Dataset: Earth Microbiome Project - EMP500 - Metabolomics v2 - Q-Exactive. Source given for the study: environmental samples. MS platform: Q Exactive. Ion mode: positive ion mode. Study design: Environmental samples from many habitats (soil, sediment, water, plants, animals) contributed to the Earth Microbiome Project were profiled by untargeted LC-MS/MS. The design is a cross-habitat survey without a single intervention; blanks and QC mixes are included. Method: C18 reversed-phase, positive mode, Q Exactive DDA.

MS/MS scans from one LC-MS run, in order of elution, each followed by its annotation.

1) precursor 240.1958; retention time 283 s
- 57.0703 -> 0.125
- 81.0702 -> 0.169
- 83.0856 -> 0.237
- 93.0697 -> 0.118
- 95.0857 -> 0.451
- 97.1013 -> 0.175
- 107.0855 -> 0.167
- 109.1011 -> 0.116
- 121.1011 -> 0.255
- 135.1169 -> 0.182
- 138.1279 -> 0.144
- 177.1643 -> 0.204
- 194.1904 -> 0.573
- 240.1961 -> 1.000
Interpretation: Composition C14H26NO2+; not identified further.
Peak assignments: 57.0703: C4H9+ loss of C10H17NO2 | 81.0702: C6H9+ loss of C8H17NO2 | 83.0856: C6H11+ loss of C8H15NO2 | 93.0697: C7H9+ loss of C7H17NO2 | 95.0857: C7H11+ loss of C7H15NO2 | 97.1013: C7H13+ loss of C7H13NO2 | 107.0855: C8H11+ loss of C6H15NO2 | 109.1011: C8H13+ loss of C6H13NO2 | 121.1011: C9H13+ loss of C5H13NO2 | 135.1169: C10H15+ loss of C4H11NO2 | 138.1279: C9H16N+ loss of C5H10O2 | 177.1643: C13H21+ loss of CH5NO2 | 194.1904: C13H24N+ loss of CH2O2 | 240.1961: precursor

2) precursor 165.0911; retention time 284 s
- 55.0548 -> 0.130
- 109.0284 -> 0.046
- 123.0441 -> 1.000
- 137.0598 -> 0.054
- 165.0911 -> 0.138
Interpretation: Composition C10H13O2+; not identified further.
Peak assignments: 55.0548: C4H7+ loss of C6H6O2 | 109.0284: C6H5O2+ loss of C4H8 | 123.0441: C7H7O2+ loss of C3H6 | 137.0598: C8H9O2+ loss of C2H4 | 165.0911: precursor

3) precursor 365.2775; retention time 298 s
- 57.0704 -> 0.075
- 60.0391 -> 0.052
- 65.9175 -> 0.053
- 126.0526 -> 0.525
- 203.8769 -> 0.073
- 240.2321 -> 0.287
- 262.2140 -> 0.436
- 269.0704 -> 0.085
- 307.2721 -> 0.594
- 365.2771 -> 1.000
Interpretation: [M+Na]+ of C19H38N2O3: Lauramidopropyl betaine, CCCCCCCCCCCC(=O)NCCC[N+](C)(C)CC(=O)[O-], or an isomer much like it.
Possible structures for C19H38N2O3 [M+Na]+ (probability): Lauramidopropyl betaine, CCCCCCCCCCCC(=O)NCCC[N+](C)(C)CC(=O)[O-]: 0.93 | other: 0.07
Peak assignments: 57.0704: C4H9+ | 126.0526: C4H9NNaO2+ | 240.2321: C15H30NO+ loss of C4H8NNaO2 | 262.2140: C15H29NNaO+ loss of C4H9NO2 | 307.2721: C17H36N2NaO+ loss of C2H2O2 | 365.2771: precursor

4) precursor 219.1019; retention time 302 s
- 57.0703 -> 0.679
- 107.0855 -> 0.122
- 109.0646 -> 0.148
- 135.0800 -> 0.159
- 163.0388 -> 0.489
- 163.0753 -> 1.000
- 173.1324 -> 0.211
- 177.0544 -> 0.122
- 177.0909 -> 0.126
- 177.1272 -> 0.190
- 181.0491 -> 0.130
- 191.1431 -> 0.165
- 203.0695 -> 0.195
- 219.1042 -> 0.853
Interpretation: Composition C13H15O3+; not identified further.
Peak assignments: 57.0703: C4H9+ loss of C9H6O3 | 107.0855: C8H11+ loss of C5H4O3 | 109.0646: C7H9O+ loss of C6H6O2 | 135.0800: C9H11O+ loss of C4H4O2 | 163.0388: C9H7O3+ loss of C4H8 | 163.0753: C10H11O2+ loss of C3H4O | 177.0544: C10H9O3+ loss of C3H6 | 177.0909: C11H13O2+ loss of C2H2O | 203.0695: C12H11O3+ loss of CH4

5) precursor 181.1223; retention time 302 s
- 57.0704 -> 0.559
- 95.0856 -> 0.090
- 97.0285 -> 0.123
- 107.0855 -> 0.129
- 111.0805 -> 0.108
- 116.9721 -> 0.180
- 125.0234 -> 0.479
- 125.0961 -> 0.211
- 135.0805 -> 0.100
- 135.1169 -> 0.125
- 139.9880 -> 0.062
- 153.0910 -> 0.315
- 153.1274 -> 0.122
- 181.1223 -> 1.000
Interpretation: Composition C11H17O2+; not identified further.
Peak assignments: 57.0704: C4H9+ loss of C7H8O2 | 95.0856: C7H11+ loss of C4H6O2 | 97.0285: C5H5O2+ loss of C6H12 | 107.0855: C8H11+ loss of C3H6O2 | 111.0805: C7H11O+ loss of C4H6O | 125.0961: C8H13O+ loss of C3H4O | 135.0805: C9H11O+ loss of C2H6O | 135.1169: C10H15+ loss of CH2O2 | 153.0910: C9H13O2+ loss of C2H4 | 153.1274: C10H17O+ loss of CO | 181.1223: precursor

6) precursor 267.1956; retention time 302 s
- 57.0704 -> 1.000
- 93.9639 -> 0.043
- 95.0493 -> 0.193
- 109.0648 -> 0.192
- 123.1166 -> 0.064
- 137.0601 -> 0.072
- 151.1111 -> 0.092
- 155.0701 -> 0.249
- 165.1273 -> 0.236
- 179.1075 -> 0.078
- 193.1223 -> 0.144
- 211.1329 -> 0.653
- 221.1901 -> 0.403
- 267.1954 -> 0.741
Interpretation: Ion C16H27O3+, likely [M+H]+ of C16H26O3; structure open.
Peak assignments: 57.0704: C4H9+ | 95.0493: C6H7O+ loss of C10H20O2 | 109.0648: C7H9O+ loss of C9H18O2 | 123.1166: C9H15+ loss of C7H12O3 | 137.0601: C8H9O2+ loss of C8H18O | 151.1111: C10H15O+ loss of C6H12O2 | 155.0701: C8H11O3+ loss of C8H16 | 165.1273: C11H17O+ loss of C5H10O2 | 179.1075: C11H15O2+ loss of C5H12O | 193.1223: C12H17O2+ loss of C4H10O | 211.1329: C12H19O3+ loss of C4H8 | 221.1901: C15H25O+ loss of CH2O2 | 267.1954: precursor

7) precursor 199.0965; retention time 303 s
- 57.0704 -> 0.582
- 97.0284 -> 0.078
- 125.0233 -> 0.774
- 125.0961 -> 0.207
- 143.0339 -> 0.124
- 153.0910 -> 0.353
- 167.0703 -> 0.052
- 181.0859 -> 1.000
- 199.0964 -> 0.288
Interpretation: Ion C10H15O4+, likely [M+H]+ of C10H14O4; structure open.
Peak assignments: 57.0704: C4H9+ loss of C6H6O4 | 97.0284: C5H5O2+ loss of C5H10O2 | 125.0233: C6H5O3+ loss of C4H10O | 125.0961: C8H13O+ loss of C2H2O3 | 143.0339: C6H7O4+ loss of C4H8 | 153.0910: C9H13O2+ loss of CH2O2 | 167.0703: C9H11O3+ loss of CH4O | 181.0859: C10H13O3+ loss of H2O | 199.0964: precursor

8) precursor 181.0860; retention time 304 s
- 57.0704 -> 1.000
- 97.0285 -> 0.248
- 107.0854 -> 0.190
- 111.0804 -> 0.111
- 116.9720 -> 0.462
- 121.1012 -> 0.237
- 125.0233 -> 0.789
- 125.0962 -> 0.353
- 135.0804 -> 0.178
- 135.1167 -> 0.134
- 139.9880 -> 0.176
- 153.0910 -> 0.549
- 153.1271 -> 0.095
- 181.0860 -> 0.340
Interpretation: Composition C10H13O3+; not identified further.
Peak assignments: 57.0704: C4H9+ loss of C6H4O3 | 97.0285: C5H5O2+ loss of C5H8O | 107.0854: C8H11+ loss of C2H2O3 | 111.0804: C7H11O+ loss of C3H2O2 | 125.0233: C6H5O3+ loss of C4H8 | 125.0962: C8H13O+ loss of C2O2 | 135.0804: C9H11O+ loss of CH2O2 | 153.0910: C9H13O2+ loss of CO | 181.0860: precursor

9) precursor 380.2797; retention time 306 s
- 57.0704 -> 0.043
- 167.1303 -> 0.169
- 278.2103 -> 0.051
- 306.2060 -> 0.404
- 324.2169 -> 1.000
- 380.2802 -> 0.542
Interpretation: Composition C22H38NO4+; not identified further.
Peak assignments: 57.0704: C4H9+ | 306.2060: C18H28NO3+ loss of C4H10O | 324.2169: C18H30NO4+ loss of C4H8 | 380.2802: precursor

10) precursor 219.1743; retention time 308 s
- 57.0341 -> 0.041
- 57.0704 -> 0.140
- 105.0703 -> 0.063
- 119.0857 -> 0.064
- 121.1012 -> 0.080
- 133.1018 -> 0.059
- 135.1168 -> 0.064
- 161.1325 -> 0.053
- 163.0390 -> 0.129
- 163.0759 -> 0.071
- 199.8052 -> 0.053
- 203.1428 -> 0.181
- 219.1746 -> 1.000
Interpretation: Composition C15H23O+; not identified further. Class: Benzene and substituted derivatives.
Possible structures for C15H24O2 [M+H-H2O]+ (probability): 3,5-Di-tert-butyl-4-hydroxybenzyl alcohol, CC(C)(C)c1cc(CO)cc(C(C)(C)C)c1O: 0.30 | other: 0.70
Peak assignments: 57.0341: C3H5O+ loss of C12H18 | 57.0704: C4H9+ loss of C11H14O | 105.0703: C8H9+ loss of C7H14O | 119.0857: C9H11+ loss of C6H12O | 121.1012: C9H13+ loss of C6H10O | 133.1018: C10H13+ loss of C5H10O | 135.1168: C10H15+ loss of C5H8O | 161.1325: C12H17+ loss of C3H6O | 203.1428: C14H19O+ loss of CH4 | 219.1746: precursor

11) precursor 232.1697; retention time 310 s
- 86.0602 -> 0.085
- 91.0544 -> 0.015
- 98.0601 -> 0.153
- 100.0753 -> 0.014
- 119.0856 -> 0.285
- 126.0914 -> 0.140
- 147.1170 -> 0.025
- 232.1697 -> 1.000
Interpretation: Composition C15H22NO+; not identified further. Class: Benzene and substituted derivatives.
Peak assignments: 86.0602: C4H8NO+ loss of C11H14 | 91.0544: C7H7+ loss of C8H15NO | 98.0601: C5H8NO+ loss of C10H14 | 100.0753: C5H10NO+ loss of C10H12 | 119.0856: C9H11+ loss of C6H11NO | 126.0914: C7H12NO+ loss of C8H10 | 147.1170: C11H15+ loss of C4H7NO | 232.1697: precursor

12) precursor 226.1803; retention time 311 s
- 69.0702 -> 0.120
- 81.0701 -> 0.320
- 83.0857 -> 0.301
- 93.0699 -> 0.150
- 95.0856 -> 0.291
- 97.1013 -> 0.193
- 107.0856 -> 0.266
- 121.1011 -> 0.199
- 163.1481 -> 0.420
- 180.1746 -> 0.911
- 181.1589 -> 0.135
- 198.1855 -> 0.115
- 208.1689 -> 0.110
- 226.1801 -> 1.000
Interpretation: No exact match. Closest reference: FA 13:1;O2 ([M+H-H2O]+ 227.1642), shifted by -0.9840 (+HN -O). Ion formula C13H24NO2+. Suggests O replaced by NH (such as acid to amide). The scaffold is a hypothesis.
Peak assignments: 69.0702: C5H9+ loss of C8H15NO2 | 81.0701: C6H9+ loss of C7H15NO2 | 83.0857: C6H11+ loss of C7H13NO2 | 93.0699: C7H9+ loss of C6H15NO2 | 95.0856: C7H11+ loss of C6H13NO2 | 97.1013: C7H13+ loss of C6H11NO2 | 107.0856: C8H11+ loss of C5H13NO2 | 121.1011: C9H13+ loss of C4H11NO2 | 163.1481: C12H19+ loss of CH5NO2 | 180.1746: C12H22N+ loss of CH2O2 | 181.1589: C12H21O+ loss of CH3NO | 226.1801: precursor

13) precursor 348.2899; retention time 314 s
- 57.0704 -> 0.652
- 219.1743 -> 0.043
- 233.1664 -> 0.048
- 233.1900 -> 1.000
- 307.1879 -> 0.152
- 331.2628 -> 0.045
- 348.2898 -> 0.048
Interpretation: Composition C22H38NO2+; not identified further. Class: Benzene and substituted derivatives.
Peak assignments: 57.0704: C4H9+ | 219.1743: C15H23O+ loss of C7H15NO | 233.1900: C16H25O+ loss of C6H13NO | 331.2628: C22H35O2+ loss of NH3 | 348.2898: precursor

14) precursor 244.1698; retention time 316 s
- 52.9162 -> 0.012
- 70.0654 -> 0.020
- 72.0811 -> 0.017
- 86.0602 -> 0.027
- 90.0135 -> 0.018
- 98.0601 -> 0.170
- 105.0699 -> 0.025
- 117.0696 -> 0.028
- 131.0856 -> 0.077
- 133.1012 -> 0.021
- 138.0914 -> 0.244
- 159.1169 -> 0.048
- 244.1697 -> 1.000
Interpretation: Best ion formula, uncertain: C16H22NO+.
Peak assignments: 70.0654: C4H8N+ loss of C12H14O | 72.0811: C4H10N+ loss of C12H12O | 86.0602: C4H8NO+ loss of C12H14 | 98.0601: C5H8NO+ loss of C11H14 | 105.0699: C8H9+ loss of C8H13NO | 117.0696: C9H9+ loss of C7H13NO | 131.0856: C10H11+ loss of C6H11NO | 133.1012: C10H13+ loss of C6H9NO | 138.0914: C8H12NO+ loss of C8H10 | 159.1169: C12H15+ loss of C4H7NO | 244.1697: precursor

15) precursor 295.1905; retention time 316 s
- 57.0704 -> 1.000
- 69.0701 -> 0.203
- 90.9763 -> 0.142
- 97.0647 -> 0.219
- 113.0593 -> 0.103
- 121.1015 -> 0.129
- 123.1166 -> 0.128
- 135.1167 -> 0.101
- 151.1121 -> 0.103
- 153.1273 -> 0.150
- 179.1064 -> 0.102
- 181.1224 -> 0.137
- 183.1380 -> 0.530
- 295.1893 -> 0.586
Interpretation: Composition C17H27O4+; not identified further.
Peak assignments: 57.0704: C4H9+ | 69.0701: C5H9+ | 97.0647: C6H9O+ loss of C11H18O3 | 113.0593: C6H9O2+ loss of C11H18O2 | 121.1015: C9H13+ loss of C8H14O4 | 123.1166: C9H15+ loss of C8H12O4 | 135.1167: C10H15+ loss of C7H12O4 | 151.1121: C10H15O+ loss of C7H12O3 | 153.1273: C10H17O+ loss of C7H10O3 | 179.1064: C11H15O2+ loss of C6H12O2 | 181.1224: C11H17O2+ loss of C6H10O2 | 183.1380: C11H19O2+ loss of C6H8O2 | 295.1893: precursor

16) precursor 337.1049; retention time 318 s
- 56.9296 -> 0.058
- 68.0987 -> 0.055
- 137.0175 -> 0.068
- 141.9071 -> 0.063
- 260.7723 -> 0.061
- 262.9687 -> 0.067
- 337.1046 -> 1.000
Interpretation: No annotation.

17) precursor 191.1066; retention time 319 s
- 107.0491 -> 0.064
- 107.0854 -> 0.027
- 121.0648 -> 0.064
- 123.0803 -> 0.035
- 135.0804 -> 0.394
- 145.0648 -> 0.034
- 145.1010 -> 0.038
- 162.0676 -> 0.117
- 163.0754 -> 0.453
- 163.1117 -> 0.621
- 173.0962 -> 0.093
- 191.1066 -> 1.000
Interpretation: Composition C12H15O2+; not identified further.
Peak assignments: 107.0491: C7H7O+ loss of C5H8O | 107.0854: C8H11+ loss of C4H4O2 | 121.0648: C8H9O+ loss of C4H6O | 123.0803: C8H11O+ loss of C4H4O | 135.0804: C9H11O+ loss of C3H4O | 145.0648: C10H9O+ loss of C2H6O | 145.1010: C11H13+ loss of CH2O2 | 162.0676: C10H10O2+• | 163.0754: C10H11O2+ loss of C2H4 | 163.1117: C11H15O+ loss of CO | 173.0962: C12H13O+ loss of H2O | 191.1066: precursor

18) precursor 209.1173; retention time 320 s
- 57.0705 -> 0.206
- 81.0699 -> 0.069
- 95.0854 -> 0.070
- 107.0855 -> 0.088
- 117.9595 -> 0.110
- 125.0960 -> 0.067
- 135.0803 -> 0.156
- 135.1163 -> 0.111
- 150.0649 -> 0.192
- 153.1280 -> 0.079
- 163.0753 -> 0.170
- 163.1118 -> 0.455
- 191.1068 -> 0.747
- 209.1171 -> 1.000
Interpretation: Ion C12H17O3+, likely [M+H]+ of C12H16O3; structure open.
Peak assignments: 57.0705: C4H9+ loss of C8H8O3 | 81.0699: C6H9+ loss of C6H8O3 | 95.0854: C7H11+ loss of C5H6O3 | 107.0855: C8H11+ loss of C4H6O3 | 125.0960: C8H13O+ loss of C4H4O2 | 135.0803: C9H11O+ loss of C3H6O2 | 135.1163: C10H15+ loss of C2H2O3 | 153.1280: C10H17O+ loss of C2O2 | 163.0753: C10H11O2+ loss of C2H6O | 163.1118: C11H15O+ loss of CH2O2 | 191.1068: C12H15O2+ loss of H2O | 209.1171: precursor

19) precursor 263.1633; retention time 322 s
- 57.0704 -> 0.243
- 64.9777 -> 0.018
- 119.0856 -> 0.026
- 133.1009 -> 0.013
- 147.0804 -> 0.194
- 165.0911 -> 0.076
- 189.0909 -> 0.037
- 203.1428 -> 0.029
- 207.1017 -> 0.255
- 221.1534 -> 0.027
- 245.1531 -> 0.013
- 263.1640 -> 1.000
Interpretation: Ion C16H23O3+, likely [M+H]+ of C16H22O3; structure open.
Peak assignments: 57.0704: C4H9+ | 119.0856: C9H11+ loss of C7H12O3 | 133.1009: C10H13+ loss of C6H10O3 | 147.0804: C10H11O+ loss of C6H12O2 | 165.0911: C10H13O2+ loss of C6H10O | 189.0909: C12H13O2+ loss of C4H10O | 203.1428: C14H19O+ loss of C2H4O2 | 207.1017: C12H15O3+ loss of C4H8 | 221.1534: C14H21O2+ loss of C2H2O | 245.1531: C16H21O2+ loss of H2O | 263.1640: precursor

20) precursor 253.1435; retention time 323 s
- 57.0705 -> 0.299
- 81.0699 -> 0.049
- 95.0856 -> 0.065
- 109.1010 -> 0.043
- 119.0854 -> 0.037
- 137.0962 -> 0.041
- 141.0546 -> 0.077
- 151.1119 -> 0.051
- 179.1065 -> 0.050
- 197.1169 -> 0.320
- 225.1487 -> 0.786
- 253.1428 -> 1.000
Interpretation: Composition C14H21O4+; not identified further.
Peak assignments: 57.0705: C4H9+ loss of C10H12O4 | 81.0699: C6H9+ loss of C8H12O4 | 95.0856: C7H11+ loss of C7H10O4 | 109.1010: C8H13+ loss of C6H8O4 | 119.0854: C9H11+ loss of C5H10O4 | 137.0962: C9H13O+ loss of C5H8O3 | 141.0546: C7H9O3+ loss of C7H12O | 151.1119: C10H15O+ loss of C4H6O3 | 179.1065: C11H15O2+ loss of C3H6O2 | 197.1169: C11H17O3+ loss of C3H4O | 225.1487: C13H21O3+ loss of CO | 253.1428: precursor

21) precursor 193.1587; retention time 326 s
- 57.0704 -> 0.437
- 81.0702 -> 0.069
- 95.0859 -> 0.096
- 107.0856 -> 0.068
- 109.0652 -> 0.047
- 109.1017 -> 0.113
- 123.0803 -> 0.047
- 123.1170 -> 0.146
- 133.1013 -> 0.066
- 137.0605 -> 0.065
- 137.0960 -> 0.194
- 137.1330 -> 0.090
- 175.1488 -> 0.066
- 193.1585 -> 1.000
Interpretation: Composition C13H21O+; not identified further. Class: Prenol lipids.
Possible structures (probability): 1,5-Dimethyl-1-vinylhex-4-enyl propionate, C=CC(C)(CCC=C(C)C)OC(=O)CC as [M+H-H2O]+: 0.16 | 2-methyl-3-(2,6,6-trimethylcyclohex-2-en-1-yl)prop-2-enal, CC(C=O)=CC1C(C)=CCCC1(C)C as [M+H]+: 0.05 | other: 0.79
Peak assignments: 57.0704: C4H9+ loss of C9H12O | 81.0702: C6H9+ loss of C7H12O | 95.0859: C7H11+ loss of C6H10O | 107.0856: C8H11+ loss of C5H10O | 109.0652: C7H9O+ loss of C6H12 | 109.1017: C8H13+ loss of C5H8O | 123.0803: C8H11O+ loss of C5H10 | 123.1170: C9H15+ loss of C4H6O | 133.1013: C10H13+ loss of C3H8O | 137.0960: C9H13O+ loss of C4H8 | 137.1330: C10H17+ loss of C3H4O | 175.1488: C13H19+ loss of H2O | 193.1585: precursor

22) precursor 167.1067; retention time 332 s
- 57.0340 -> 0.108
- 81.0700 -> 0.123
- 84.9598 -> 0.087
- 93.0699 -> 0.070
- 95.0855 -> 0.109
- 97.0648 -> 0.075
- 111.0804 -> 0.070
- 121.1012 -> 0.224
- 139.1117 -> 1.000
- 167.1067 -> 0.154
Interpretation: Composition C10H15O2+; not identified further.
Peak assignments: 57.0340: C3H5O+ loss of C7H10O | 81.0700: C6H9+ loss of C4H6O2 | 93.0699: C7H9+ loss of C3H6O2 | 95.0855: C7H11+ loss of C3H4O2 | 97.0648: C6H9O+ loss of C4H6O | 111.0804: C7H11O+ loss of C3H4O | 121.1012: C9H13+ loss of CH2O2 | 139.1117: C9H15O+ loss of CO | 167.1067: precursor

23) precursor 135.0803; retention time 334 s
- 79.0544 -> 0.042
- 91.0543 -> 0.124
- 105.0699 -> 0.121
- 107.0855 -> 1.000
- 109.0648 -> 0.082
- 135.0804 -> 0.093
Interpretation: Composition C9H11O+; not identified further.
Peak assignments: 79.0544: C6H7+ loss of C3H4O | 91.0543: C7H7+ loss of C2H4O | 105.0699: C8H9+ loss of CH2O | 107.0855: C8H11+ loss of CO | 109.0648: C7H9O+ loss of C2H2 | 135.0804: precursor

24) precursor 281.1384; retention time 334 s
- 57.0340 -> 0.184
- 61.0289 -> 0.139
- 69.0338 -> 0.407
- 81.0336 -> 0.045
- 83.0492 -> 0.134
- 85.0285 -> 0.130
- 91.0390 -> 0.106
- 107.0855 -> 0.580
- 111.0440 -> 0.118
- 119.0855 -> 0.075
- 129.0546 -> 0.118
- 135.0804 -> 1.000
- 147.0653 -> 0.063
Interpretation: Composition C15H21O5+; not identified further.
Possible structures for C15H22O6 [M+H-H2O]+ (probability): Cc1ccc(C2OC(CO)C(O)C(C(O)CO)O2)cc1C: 0.27 | Cc1ccc(C2OCC(O)C(C(O)C(O)CO)O2)cc1C: 0.09 | Cc1ccc(C2OCC(O)C(C(O)C(O)CO)O2)c(C)c1: 0.07 | other: 0.57
Peak assignments: 57.0340: C3H5O+ | 61.0289: C2H5O2+ | 69.0338: C4H5O+ | 81.0336: C5H5O+ | 83.0492: C5H7O+ loss of C10H14O4 | 85.0285: C4H5O2+ loss of C11H16O3 | 91.0390: C3H7O3+ loss of C12H14O2 | 107.0855: C8H11+ loss of C7H10O5 | 111.0440: C6H7O2+ loss of C9H14O3 | 119.0855: C9H11+ loss of C6H10O5 | 129.0546: C6H9O3+ loss of C9H12O2 | 135.0804: C9H11O+ loss of C6H10O4 | 147.0653: C6H11O4+ loss of C9H10O

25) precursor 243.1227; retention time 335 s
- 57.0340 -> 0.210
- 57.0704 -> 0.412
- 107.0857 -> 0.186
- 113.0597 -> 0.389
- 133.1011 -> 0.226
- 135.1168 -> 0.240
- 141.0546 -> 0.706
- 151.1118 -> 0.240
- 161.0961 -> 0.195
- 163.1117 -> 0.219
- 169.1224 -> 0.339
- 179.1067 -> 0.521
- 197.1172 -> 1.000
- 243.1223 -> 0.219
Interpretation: Ion C12H19O5+, likely [M+H]+ of C12H18O5; structure open.
Peak assignments: 57.0340: C3H5O+ loss of C9H14O4 | 57.0704: C4H9+ loss of C8H10O5 | 107.0857: C8H11+ loss of C4H8O5 | 113.0597: C6H9O2+ loss of C6H10O3 | 133.1011: C10H13+ loss of C2H6O5 | 135.1168: C10H15+ loss of C2H4O5 | 141.0546: C7H9O3+ loss of C5H10O2 | 151.1118: C10H15O+ loss of C2H4O4 | 161.0961: C11H13O+ loss of CH6O4 | 163.1117: C11H15O+ loss of CH4O4 | 169.1224: C10H17O2+ loss of C2H2O3 | 179.1067: C11H15O2+ loss of CH2O2 + H2O | 197.1172: C11H17O3+ loss of CH2O2 | 243.1223: precursor

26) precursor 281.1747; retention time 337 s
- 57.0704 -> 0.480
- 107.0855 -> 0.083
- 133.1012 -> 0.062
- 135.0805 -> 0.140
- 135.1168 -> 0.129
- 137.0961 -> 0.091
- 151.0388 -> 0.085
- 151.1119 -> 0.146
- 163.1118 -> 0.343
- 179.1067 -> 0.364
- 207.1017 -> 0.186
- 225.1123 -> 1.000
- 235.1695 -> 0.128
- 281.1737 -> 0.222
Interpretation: Ion C16H25O4+, likely [M+H]+ of C16H24O4; structure open.
Peak assignments: 57.0704: C4H9+ | 107.0855: C8H11+ loss of C8H14O4 | 133.1012: C10H13+ loss of C6H12O4 | 135.0805: C9H11O+ loss of C7H14O3 | 135.1168: C10H15+ loss of C6H10O4 | 137.0961: C9H13O+ loss of C7H12O3 | 151.0388: C8H7O3+ loss of C8H18O | 151.1119: C10H15O+ loss of C6H10O3 | 163.1118: C11H15O+ loss of C5H10O3 | 179.1067: C11H15O2+ loss of C5H10O2 | 207.1017: C12H15O3+ loss of C4H10O | 225.1123: C12H17O4+ loss of C4H8 | 235.1695: C15H23O2+ loss of CH2O2 | 281.1737: precursor

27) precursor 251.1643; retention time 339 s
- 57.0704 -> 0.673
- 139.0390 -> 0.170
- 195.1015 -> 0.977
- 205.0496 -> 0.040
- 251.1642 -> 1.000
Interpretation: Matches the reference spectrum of 3,5-Di-Tert-Butyl-4-Hydroxybenzoic Acid. Formula C15H22O3, ion [M+H]+, structure CC(C)(C)c1cc(C(=O)O)cc(C(C)(C)C)c1O. Compound class: Benzene and substituted derivatives.
Peak assignments: 57.0704: C4H9+ from *C(C)(C)C | 139.0390: C7H7O3+ loss of C8H16 | 195.1015: C11H15O3+ from *c1cc(C(=O)O)cc(C(C)(C)C)c1O | 251.1642: precursor

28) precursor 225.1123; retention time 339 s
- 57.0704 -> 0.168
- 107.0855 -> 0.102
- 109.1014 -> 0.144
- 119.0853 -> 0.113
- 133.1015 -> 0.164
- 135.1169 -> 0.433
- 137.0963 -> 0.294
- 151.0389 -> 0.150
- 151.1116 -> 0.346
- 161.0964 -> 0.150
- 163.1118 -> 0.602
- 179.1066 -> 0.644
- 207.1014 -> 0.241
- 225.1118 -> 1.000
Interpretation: Composition C12H17O4+; not identified further.
Peak assignments: 57.0704: C4H9+ loss of C8H8O4 | 107.0855: C8H11+ loss of C4H6O4 | 109.1014: C8H13+ loss of C4H4O4 | 119.0853: C9H11+ loss of C3H6O4 | 133.1015: C10H13+ loss of C2H4O4 | 135.1169: C10H15+ loss of C2H2O4 | 137.0963: C9H13O+ loss of C3H4O3 | 151.0389: C8H7O3+ loss of C4H10O | 151.1116: C10H15O+ loss of C2H2O3 | 161.0964: C11H13O+ loss of CH2O2 + H2O | 163.1118: C11H15O+ loss of CH2O3 | 179.1066: C11H15O2+ loss of CH2O2 | 207.1014: C12H15O3+ loss of H2O | 225.1118: precursor

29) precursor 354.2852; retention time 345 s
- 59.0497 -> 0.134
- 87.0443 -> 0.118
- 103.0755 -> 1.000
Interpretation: Ion C17H40NO6+, likely [M+NH4]+ of C17H36O6; structure open. Class: Organooxygen compounds.
Possible structures for C17H36O6 [M+NH4]+ (probability): CCCCOCCOCCOCOCCOCCOCCCC: 0.42 | other: 0.58
Peak assignments: 59.0497: C3H7O+ | 87.0443: C4H7O2+ | 103.0755: C5H11O2+

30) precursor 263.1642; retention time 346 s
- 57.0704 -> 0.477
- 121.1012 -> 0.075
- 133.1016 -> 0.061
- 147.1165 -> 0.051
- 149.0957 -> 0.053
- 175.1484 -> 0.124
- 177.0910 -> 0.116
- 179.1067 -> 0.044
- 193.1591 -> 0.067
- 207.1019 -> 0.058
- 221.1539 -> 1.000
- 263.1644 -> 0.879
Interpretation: Composition C16H23O3+; not identified further.
Peak assignments: 57.0704: C4H9+ | 121.1012: C9H13+ loss of C7H10O3 | 133.1016: C10H13+ loss of C6H10O3 | 147.1165: C11H15+ loss of C5H8O3 | 149.0957: C10H13O+ loss of C6H10O2 | 175.1484: C13H19+ loss of C3H4O3 | 177.0910: C11H13O2+ loss of C5H10O | 179.1067: C11H15O2+ loss of C5H8O | 193.1591: C13H21O+ loss of C3H2O2 | 207.1019: C12H15O3+ loss of C4H8 | 221.1539: C14H21O2+ loss of C2H2O | 263.1644: precursor

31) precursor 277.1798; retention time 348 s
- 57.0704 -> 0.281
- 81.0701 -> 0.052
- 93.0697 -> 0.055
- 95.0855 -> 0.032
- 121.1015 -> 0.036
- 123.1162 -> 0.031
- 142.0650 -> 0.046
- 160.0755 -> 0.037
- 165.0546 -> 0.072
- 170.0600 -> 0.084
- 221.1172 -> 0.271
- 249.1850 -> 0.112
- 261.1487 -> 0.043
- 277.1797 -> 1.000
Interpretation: Composition C17H25O3+; not identified further.
Possible structures for C17H24O3 [M+H]+ (probability): 3,5-Di-tert-butyl-4-hydroxycinnamic acid, (E)-, CC(C)(C)c1cc(C=CC(=O)O)cc(C(C)(C)C)c1O: 0.30 | 1-(3,5-ditert-butyl-4-hydroxyphenyl)propane-1,2-dione, CC(=O)C(=O)c1cc(C(C)(C)C)c(O)c(C(C)(C)C)c1: 0.07 | other: 0.63
Peak assignments: 57.0704: C4H9+ | 81.0701: C6H9+ loss of C11H16O3 | 93.0697: C7H9+ loss of C10H16O3 | 95.0855: C7H11+ loss of C10H14O3 | 121.1015: C9H13+ loss of C8H12O3 | 123.1162: C9H15+ loss of C8H10O3 | 165.0546: C9H9O3+ loss of C8H16 | 221.1172: C13H17O3+ loss of C4H8 | 249.1850: C16H25O2+ loss of CO | 261.1487: C16H21O3+ loss of CH4 | 277.1797: precursor

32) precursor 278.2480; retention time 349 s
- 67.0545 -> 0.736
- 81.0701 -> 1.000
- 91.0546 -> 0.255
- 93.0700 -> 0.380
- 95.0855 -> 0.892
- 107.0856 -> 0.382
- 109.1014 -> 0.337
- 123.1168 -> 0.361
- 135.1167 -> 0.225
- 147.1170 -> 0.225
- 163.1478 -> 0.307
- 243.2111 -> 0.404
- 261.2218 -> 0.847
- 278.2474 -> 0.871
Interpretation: Composition C18H32NO+; not identified further.
Peak assignments: 67.0545: C5H7+ | 81.0701: C6H9+ loss of C12H23NO | 91.0546: C7H7+ loss of C11H25NO | 93.0700: C7H9+ loss of C11H23NO | 95.0855: C7H11+ loss of C11H21NO | 107.0856: C8H11+ loss of C10H21NO | 109.1014: C8H13+ loss of C10H19NO | 123.1168: C9H15+ loss of C9H17NO | 135.1167: C10H15+ loss of C8H17NO | 147.1170: C11H15+ loss of C7H17NO | 163.1478: C12H19+ loss of C6H13NO | 243.2111: C18H27+ loss of H2O + NH3 | 261.2218: C18H29O+ loss of NH3 | 278.2474: precursor

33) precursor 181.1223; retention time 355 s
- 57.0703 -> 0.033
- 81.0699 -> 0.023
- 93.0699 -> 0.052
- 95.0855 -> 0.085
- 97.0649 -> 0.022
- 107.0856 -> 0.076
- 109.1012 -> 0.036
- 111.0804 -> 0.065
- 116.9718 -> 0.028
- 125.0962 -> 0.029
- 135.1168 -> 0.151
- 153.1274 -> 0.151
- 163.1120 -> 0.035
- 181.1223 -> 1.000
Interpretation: Composition C11H17O2+; not identified further.
Peak assignments: 57.0703: C4H9+ loss of C7H8O2 | 81.0699: C6H9+ loss of C5H8O2 | 93.0699: C7H9+ loss of C4H8O2 | 95.0855: C7H11+ loss of C4H6O2 | 97.0649: C6H9O+ loss of C5H8O | 107.0856: C8H11+ loss of C3H6O2 | 109.1012: C8H13+ loss of C3H4O2 | 111.0804: C7H11O+ loss of C4H6O | 125.0962: C8H13O+ loss of C3H4O | 135.1168: C10H15+ loss of CH2O2 | 153.1274: C10H17O+ loss of CO | 163.1120: C11H15O+ loss of H2O | 181.1223: precursor
